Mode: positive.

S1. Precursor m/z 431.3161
- Strong: 431.315 [precursor] / 271.205 [C19H27O+] / 413.307 / 253.195 [C19H25+]
- Medium: 414.309
- Weak: 157.100 [C12H13+] / 272.208 / 429.301 / 147.117 [C11H15+] / 355.257 / 133.103 / 254.196 / 269.190 [C19H25O+] / 175.110 [C12H15O+] / 145.100 [C11H13+] / 159.117 [C12H15+] / 121.101 [C9H13+] / 173.131 [C13H17+]
Interpretation: Likely formula C27H42O4 ([M+H]+, ion C27H43O4+). It comes off at 361 s.

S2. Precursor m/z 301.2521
- Strong: 283.241 [C21H31+ (H2O lost)] / 301.252 [precursor] / 282.276
- Medium: 149.131 [C11H17+] / 161.129 / 173.131 [C13H17+] / 252.264 / 135.117 [C10H15+] / 284.296 / 187.151 / 227.176 / 145.101 [C11H13+] / 119.086 [C9H11+] / 179.141 / 215.180 / 284.244
- Weak: 109.098 / 243.219
Interpretation: The ion is C21H33O+. It comes off at 362 s.
Ranked candidates: CC1(C)C=CCC2(C)C3CCC4(C)C(=O)CCC4C3CCC12 as [M+H]+ (0.10); 5alpha-Pregn-2-en-20-one, CC(=O)C1CCC2C3CCC4CC=CCC4(C)C3CCC12C as [M+H]+ (0.09); C=CC1CCC2C3CC=C4CC(O)CCC4(C)C3CCC12C as [M+H]+ (0.06); 3alpha-hydroxy-5alpha-pregnan-20-one, CC(=O)C1CCC2C3CCC4CC(O)CCC4(C)C3CCC12C as [M+H-H2O]+ (0.03); other (0.72)

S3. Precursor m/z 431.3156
- Strong: 431.316 [precursor] / 271.205 [C19H27O+] / 413.305 [C27H41O3+ (H2O lost)] / 253.194 [C19H25+]
- Medium: 414.309 / 355.264
- Weak: 272.208 / 157.100 [C12H13+] / 254.198 / 159.117 / 197.132 [C15H17+] / 121.099 / 145.102 / 113.059 [C6H9O2+] / 175.110 [C12H15O+] / 429.297 / 269.192 / 183.115
Interpretation: The ion is C27H43O4+. Class: Steroids and steroid derivatives. It comes off at 363 s.

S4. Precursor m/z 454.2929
- Strong: 313.274 [C19H37O3+] / 454.291 [precursor]
- Medium: 436.277 / 314.278 / 393.240 / 282.279
- Weak: 451.230 / 437.285 / 216.061 / 394.251 / 452.230 / 198.050 / 282.307 / 177.113 / 283.281 / 339.141 / 315.276 / 239.232
Interpretation: [M+H]+ of LPE 16:0, C21H44NO7P (rule-based lipid annotation). It comes off at 349 s.

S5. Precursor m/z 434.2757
- Strong: 177.162 [C13H21+] / 357.226 [C19H33O6+ (C2H7NO2 lost)]
- Medium: 178.168 / 121.099 / 297.207 [C20H27NO+•]
- Weak: 122.103 / 135.117 / 95.084 [C7H11+] / 355.243 / 356.249 / 295.224 [C18H31O3+] / 358.233 / 93.070 [C7H9+] / 237.183 [C15H25O2+] / 377.228 / 81.070 / 414.324 / 119.085
Interpretation: Likely formula C21H36O8 ([M+NH4]+, ion C21H40NO8+). Class: Carboxylic acids and derivatives. It comes off at 355 s.
Ranked candidates for C21H36O8 [M+NH4]+: [7-acetyloxy-4,4-bis(3-acetyloxypropyl)heptyl] acetate, CC(=O)OCCCC(CCCOC(C)=O)(CCCOC(C)=O)CCCOC(C)=O (0.16); [(2S,3S,4R)-2,3,4-triacetyloxytridecyl] acetate, CCCCCCCCCC(OC(C)=O)C(OC(C)=O)C(COC(C)=O)OC(C)=O (0.11); other (0.73)

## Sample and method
Organism: Homo sapiens
Instrument: maXis impact HD
Extract: 90% ethanol-water
Material: stool (fecal swab)
Method: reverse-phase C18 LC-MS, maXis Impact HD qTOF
Study: American Gut Phase 1 - Metabolomics
Keywords: human, stool, fecal, metabolome
